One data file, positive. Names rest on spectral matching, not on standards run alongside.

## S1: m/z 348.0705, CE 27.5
348.0706 91 [C10H15N5O7P+ precursor]
215.1394 23
197.1288 19
173.1287 45
169.0495 28
164.9949 20
162.0310 21
147.0765 55
144.0203 20
136.0619 1000 [C5H6N5+]
130.0500 45
129.1025 54
123.0444 49
106.0504 30
98.9847 18
97.0289 32 [C5H5O2+]
86.0971 110
85.0291 53
84.0814 76
84.0451 57
72.0816 25
60.0453 35
Interpretation: C10H14N5O7P, [M+H]+: adenosine 5'-monophosphate or an isomer (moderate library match). Nc1ncnc2c1ncn2C1OC(COP(=O)(O)O)C(O)C1O The isomer 3'-AMP (Nc1ncnc2c1ncn2C1OC(CO)C(OP(=O)(O)O)C1O) fits about as well. Class: Nucleosides, nucleotides, and analogues / Purine nucleotides.

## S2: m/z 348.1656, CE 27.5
330.2269 58
330.1662 41
288.2172 39
225.1235 109
219.1336 66
201.1233 49
169.0858 83 [C9H13O3+]
151.0754 830 [C9H11O2+]
144.1020 212
136.0618 179
126.0916 55
119.0495 98 [C8H7O+]
108.0811 44
97.0290 49 [C5H5O2+]
91.0548 111 [C7H7+]
86.0971 1000
85.0291 146 [C4H5O2+]
84.0814 45
70.0659 45
69.0343 40 [C4H5O+]
60.0453 75
58.0660 100
Interpretation: The ion is C15H26NO8+. Class: Organooxygen compounds.

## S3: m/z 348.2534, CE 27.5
348.2531 486 [C21H34NO3+ precursor]
331.2464 25
330.2428 294 [C21H32NO2+ (H2O lost)]
312.2325 48 [C21H30NO+ (2 H2O lost)]
285.1854 44 [C19H25O2+ (C2H9NO lost)]
157.1013 33
128.1072 93 [C7H14NO+]
122.0968 35
117.0700 28
107.0861 21
105.0703 24
102.0918 105 [C5H12NO+]
98.0969 39
96.0530 21
95.0497 1000 [C6H7O+]
93.0705 29
91.0549 155 [C7H7+]
84.0815 21
81.0705 36
79.0550 28
70.0658 25
67.0550 45 [C5H7+]
Interpretation: The ion is C21H34NO3+.

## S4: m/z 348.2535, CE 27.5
348.2534 1000 [C21H34NO3+ precursor]
331.2463 55
330.2430 544 [C21H32NO2+ (H2O lost)]
210.1493 34 [C12H20NO2+]
199.1807 22
182.1544 23 [C11H20NO+]
163.0755 20
149.0597 28 [C9H9O2+]
144.1022 24 [C7H14NO2+]
136.0619 46
128.0708 25 [C6H10NO2+]
123.0444 150 [C7H7O2+]
107.0859 21
100.1126 41 [C6H14N+]
98.0972 22 [C6H12N+]
96.0812 22 [C6H10N+]
95.0860 56 [C7H11+]
81.0705 66 [C6H9+]
70.0660 208 [C4H8N+]
67.0551 65 [C5H7+]
58.0658 20
55.0551 54 [C4H7+]
Interpretation: The ion is C21H34NO3+.

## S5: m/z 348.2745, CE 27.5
348.2758 1000 [C18H38NO5+ precursor]
330.2648 426 [C18H36NO4+ (H2O lost)]
312.2531 279 [C18H34NO3+ (2 H2O lost)]
266.2477 292 [C17H32NO+ (CH6O4 lost)]
250.2528 233 [C17H32N+ (CH6O5 lost)]
149.1326 35 [C11H17+]
135.1168 36 [C10H15+]
123.1172 44 [C9H15+]
121.1015 43 [C9H13+]
109.1015 148 [C8H13+]
107.0859 44 [C8H11+]
95.0860 293 [C7H11+]
93.0705 77 [C7H9+]
84.0813 30 [C5H10N+]
83.0861 46 [C6H11+]
81.0705 309 [C6H9+]
79.0550 68 [C6H7+]
70.0659 155 [C4H8N+]
69.0707 61 [C5H9+]
67.0550 244 [C5H7+]
58.0660 32 [C3H8N+]
55.0551 81 [C4H7+]
Interpretation: Formula C18H37NO5 ([M+H]+), rings plus double bonds: 1. No structure assigned.

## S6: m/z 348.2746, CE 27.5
348.2744 1000 [C18H38NO5+ precursor]
330.2639 125 [C18H36NO4+ (H2O lost)]
312.2533 116 [C18H34NO3+ (2 H2O lost)]
294.2424 54 [C18H32NO2+ (3 H2O lost)]
121.1018 30 [C9H13+]
109.1015 96 [C8H13+]
107.0859 88 [C8H11+]
105.0703 32 [C8H9+]
100.1125 29 [C6H14N+]
95.0861 118 [C7H11+]
93.0705 56 [C7H9+]
91.0548 48 [C7H7+]
86.0970 29 [C5H12N+]
81.0706 121 [C6H9+]
79.0549 100 [C6H7+]
74.0608 27 [C3H8NO+]
71.0499 36 [C4H7O+]
70.0659 65 [C4H8N+]
69.0707 25 [C5H9+]
67.0551 174 [C5H7+]
58.0660 46 [C3H8N+]
55.0551 37 [C4H7+]
Interpretation: C18H38NO5+; most likely C18H37NO5 as [M+H]+. No structure assigned.

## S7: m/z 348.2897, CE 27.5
348.2896 1000 [C22H38NO2+ precursor]
331.2829 51
330.2792 507 [C22H36NO+ (H2O lost)]
312.2687 127 [C22H34N+ (2 H2O lost)]
272.2371 22 [C19H30N+ (C3H8O2 lost)]
131.0856 22 [C10H11+]
124.1126 16
117.0701 21 [C9H9+]
110.0968 33 [C7H12N+]
108.0813 17
105.0703 24 [C8H9+]
97.0654 20
96.0815 38 [C6H10N+]
91.0548 223 [C7H7+]
88.0765 17
84.0814 53 [C5H10N+]
82.0659 16
81.0706 21 [C6H9+]
70.0660 23 [C4H8N+]
67.0551 22 [C5H7+]
58.0661 16
56.0504 20
Interpretation: The ion is C22H38NO2+.

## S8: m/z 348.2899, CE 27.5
348.2896 1000 [C22H38NO2+ precursor]
331.2815 18
330.2790 261 [C22H36NO+ (H2O lost)]
173.1176 23
147.0804 16 [C10H11O+]
133.0648 14 [C9H9O+]
112.1123 14 [C7H14N+]
109.1015 16 [C8H13+]
107.0496 194 [C7H7O+]
95.0861 26 [C7H11+]
84.0814 85 [C5H10N+]
81.0706 31 [C6H9+]
79.0548 13 [C6H7+]
72.0816 19 [C4H10N+]
70.0658 19 [C4H8N+]
69.8969 12
69.0708 12 [C5H9+]
67.0551 31 [C5H7+]
58.0660 44 [C3H8N+]
57.0342 16 [C3H5O+]
56.0503 14 [C3H6N+]
55.0551 12 [C4H7+]
Interpretation: The ion is C22H38NO2+.

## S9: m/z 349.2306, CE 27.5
213.0742 10
176.1222 21
175.1190 1000 [C6H15N4O2+]
174.8962 24
158.0926 45 [C6H12N3O2+]
157.1082 14
137.0650 17
136.0619 17
130.0977 59 [C5H12N3O+]
116.0709 144 [C5H10NO2+]
112.0872 13
72.0814 21
70.0659 315 [C4H8N+]
60.0565 165
Interpretation: The ion is C12H29N8O4+. Class: Carboxylic acids and derivatives.

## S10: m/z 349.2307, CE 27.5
176.1230 24
175.1190 1000 [C6H15N4O2+]
158.0925 55 [C6H12N3O2+]
157.1083 15
137.0654 13
136.0618 26
130.0976 59 [C5H12N3O+]
116.0710 146 [C5H10NO2+]
112.0874 21
72.0815 16
70.0659 314 [C4H8N+]
60.0565 175
Interpretation: The ion is C12H29N8O4+. Class: Carboxylic acids and derivatives.

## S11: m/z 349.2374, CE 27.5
349.2372 522 [C21H33O4+ precursor]
275.2005 851 [C18H27O2+ (C3H6O2 lost)]
179.1432 370 [C12H19O+]
159.1167 304 [C12H15+]
133.1014 595 [C10H13+]
131.0856 374 [C10H11+]
119.0860 506 [C9H11+]
117.0702 332 [C9H9+]
107.0858 375 [C8H11+]
107.0493 538 [C7H7O+]
105.0703 984 [C8H9+]
97.0653 397 [C6H9O+]
95.0861 604 [C7H11+]
95.0498 326 [C6H7O+]
93.0705 657 [C7H9+]
91.0548 955 [C7H7+]
81.0706 1000 [C6H9+]
81.0342 309 [C5H5O+]
79.0550 896 [C6H7+]
69.0708 666 [C5H9+]
67.0551 814 [C5H7+]
55.0551 379 [C4H7+]
Interpretation: The ion is C21H33O4+.
Possible structures for C21H34O5 [M+H-H2O]+ (probability): CCC=CCC1C(=O)C=CC1CCCCCCCC(=O)OCC(O)CO: 0.38; other: 0.62

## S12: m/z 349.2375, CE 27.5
349.2374 549 [C21H33O4+ precursor]
275.2006 1000 [C18H27O2+ (C3H6O2 lost)]
257.1900 218 [C18H25O+ (C3H8O3 lost)]
147.1168 152 [C11H15+]
145.1013 272 [C11H13+]
133.1013 232 [C10H13+]
131.0856 208 [C10H11+]
121.1014 142 [C9H13+]
121.0650 134 [C8H9O+]
119.0858 215 [C9H11+]
109.0652 148 [C7H9O+]
107.0860 299 [C8H11+]
105.0703 375 [C8H9+]
95.0861 253 [C7H11+]
93.0704 374 [C7H9+]
91.0548 344 [C7H7+]
81.0706 467 [C6H9+]
79.0549 398 [C6H7+]
69.0707 201 [C5H9+]
67.0551 393 [C5H7+]
57.0344 177 [C3H5O+]
55.0551 189 [C4H7+]
Interpretation: The ion is C21H33O4+.
Possible structures for C21H34O5 [M+H-H2O]+ (probability): CCC=CCC1C(=O)C=CC1CCCCCCCC(=O)OCC(O)CO: 0.38; other: 0.62

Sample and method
Study organism: Pinellia ternata
MS platform: Q Exactive
Data set: Reference metabolome of Pinellia ternata, several tissues, redundant spectra removed
